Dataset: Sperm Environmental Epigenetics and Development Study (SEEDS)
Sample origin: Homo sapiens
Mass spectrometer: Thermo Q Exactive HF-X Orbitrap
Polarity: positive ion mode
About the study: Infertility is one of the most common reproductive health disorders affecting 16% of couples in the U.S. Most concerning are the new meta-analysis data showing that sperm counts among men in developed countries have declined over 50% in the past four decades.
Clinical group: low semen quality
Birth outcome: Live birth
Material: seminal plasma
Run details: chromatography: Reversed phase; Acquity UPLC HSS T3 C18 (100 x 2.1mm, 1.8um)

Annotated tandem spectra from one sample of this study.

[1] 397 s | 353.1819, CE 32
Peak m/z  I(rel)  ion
84.0445  43  C4H6NO+
86.0966  54  C5H12N+
101.0711  13  C4H9N2O+
110.0715  100  C5H8N3+
129.0659  15  C5H9N2O2+
130.0504  32  C5H8NO3+
147.0773  26  C5H11N2O3+
192.0777  11  C9H10N3O2+
209.1022  37
243.1337  11  C11H19N2O4+
284.1357  15
297.1851  12
315.1935  24
353.1806  15  precursor
Annotation?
Composition C16H25N4O5+; not identified further. This ion alone may not settle the call. Confidence 0.96.

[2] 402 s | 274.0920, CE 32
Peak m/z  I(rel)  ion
110.0725  41
121.0286  100  C7H5O2+
150.0568  24
151.0387  34  C8H7O3+
156.0771  29
166.0503  21  C8H8NO3+
167.0344  74  C8H7O4+
179.0329  36
196.0592  22
197.0454  63  C9H9O5+ (C2H7NO2 lost)
213.1000  26  C10H15NO4+•
214.0712  28  C9H12NO5+ (C2H4O2 lost)
259.9036  33
274.0936  67  precursor
Identity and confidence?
Composition C11H16NO7+; not identified further. Confidence 0.99.
Ranked candidates for C11H17NO8 [M+H-H2O]+: 0.38 5-N-Acetyl-2-deoxy-2,3-didehydro-neuraminic acid, CC(=O)NC1C(O)C=C(C(=O)O)OC1C(O)C(O)CO; 0.62 not listed

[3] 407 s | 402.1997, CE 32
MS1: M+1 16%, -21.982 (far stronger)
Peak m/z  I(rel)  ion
70.0655  2  C4H8N+
86.0963  2  C5H12N+
90.0366  2
110.0711  2  C5H8N3+
142.0474  23  C4H9NNaO3+
188.0693  3  C9H11NNaO2+
198.0528  31  C10H9NNaO2+
283.1426  7  C15H20N2NaO2+
301.1514  18  C15H22N2NaO3+
314.9940  2
340.1977  9
384.1915  4
402.2002  100  precursor
Best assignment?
C19H29N3NaO5+; most likely C19H29N3O5 as [M+Na]+. No structure assigned. Class: Polypeptides. Confidence 0.99.
Ranked candidates for C19H29N3O5 [M+Na]+: 0.07 Leu-Phe-Thr, CC(C)CC(N)C(=O)NC(Cc1ccccc1)C(=O)NC(C(=O)O)C(C)O; 0.04 Ile-Phe-Thr, CCC(C)C(N)C(=O)NC(Cc1ccccc1)C(=O)NC(C(=O)O)C(C)O; 0.89 not listed

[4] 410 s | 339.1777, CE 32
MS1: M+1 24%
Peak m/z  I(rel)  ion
218.0845  2
277.1417  2  C14H22NaO4+ (C2H6O2 lost)
285.1467  2
303.1569  6
321.1672  33  C16H26NaO5+ (H2O lost)
339.1779  100  precursor
What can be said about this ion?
Composition C16H28NaO6+; not identified further. Confidence 0.95.
Ranked candidates for C16H28O6 [M+Na]+: 0.20 CC(O)CCCC(O)C=CC1C(O)CC(O)C1CCC(=O)O; 0.09 2,3,4,5-tetranor-thromboxane B1, CCCCCC(O)C=CC1OC(O)CC(O)C1CCC(=O)O; 0.71 not listed

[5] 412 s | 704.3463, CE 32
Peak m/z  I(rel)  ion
84.0445  47  C4H6NO+
86.0965  88  C5H12N+
102.0551  18  C4H8NO2+
129.0661  55  C5H9N2O2+
201.1235  23  C9H17N2O3+
212.1025  19  C9H14N3O3+
240.0980  74  C10H14N3O4+
338.0986  17  C14H16N3O7+
355.1249  100
373.1351  29
440.2144  30
468.2092  32
486.2202  25
599.3035  16  C26H43N6O10+
Which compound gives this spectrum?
C29H50N7O13+; most likely C29H49N7O13 as [M+H]+. No structure assigned. Confidence 0.98.

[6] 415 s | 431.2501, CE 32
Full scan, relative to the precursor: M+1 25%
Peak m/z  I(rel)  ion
86.0965  100  C5H12N+
131.1181  9  C6H15N2O+
132.1021  21  C6H14NO2+
159.0766  41  C6H11N2O3+
183.1126  6  C9H15N2O2+
187.0716  29  C7H11N2O4+
203.1390  14  C9H19N2O3+
229.1183  52  C10H17N2O4+
254.1500  12  C12H20N3O3+
272.1604  12  C12H22N3O4+
300.1548  39  C13H22N3O5+
318.1660  24  C13H24N3O6+
367.2348  7  C18H31N4O4+ (CH2O2 + H2O lost)
431.2498  34  precursor
Best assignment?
C19H35N4O7+; most likely C19H34N4O7 as [M+H]+. No structure assigned. Confidence 1.00.

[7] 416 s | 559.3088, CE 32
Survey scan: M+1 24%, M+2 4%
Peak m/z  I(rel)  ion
72.0809  53  C4H10N+
102.0547  4
127.0868  11  C6H11N2O+
141.1023  14  C7H13N2O+
169.0972  16  C8H13N2O2+
183.1131  8  C9H15N2O2+
186.1238  100  C8H16N3O2+
201.1236  17  C9H17N2O3+
214.1187  83  C9H16N3O3+
229.1184  54  C10H17N2O4+
247.1289  6  C10H19N2O5+
313.1871  42
346.1968  19  C15H28N3O6+
442.2292  10  C19H32N5O7+
Which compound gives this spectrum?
C24H43N6O9+; most likely C24H42N6O9 as [M+H]+. No structure assigned. Class: Carboxylic acids and derivatives. Confidence 1.00.
Ranked candidates for C24H42N6O9 [M+H]+: 0.15 CC(C)C(NC(=O)C(CCC(=O)O)NC(=O)C(NC(=O)C(NC(=O)C(N)CC(N)=O)C(C)C)C(C)C)C(=O)O (in silico); 0.85 not listed

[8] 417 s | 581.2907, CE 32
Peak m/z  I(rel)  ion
72.0792  5
84.0444  4  C4H6NO+
86.0965  7  C5H12N+
129.1025  5  C6H13N2O+
136.0758  10  C8H10NO+
208.1055  10  C8H15N3NaO2+
254.1110  15  C9H17N3NaO4+
307.1740  20  C13H24N4NaO3+
335.1693  5
353.1795  18
436.2162  8  C18H31N5NaO6+
465.1975  7
482.2225  56  C19H33N5NaO8+ (C5H9NO lost)
581.2921  100  precursor
What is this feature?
C24H42N6NaO9+; most likely C24H42N6O9 as [M+Na]+. No structure assigned. Class: Carboxylic acids and derivatives. Confidence 1.00.
Ranked candidates for C24H42N6O9 [M+Na]+: 0.18 CC(C)C(NC(=O)C(CCC(=O)O)NC(=O)C(NC(=O)C(NC(=O)C(N)CC(N)=O)C(C)C)C(C)C)C(=O)O (in silico); 0.82 not listed
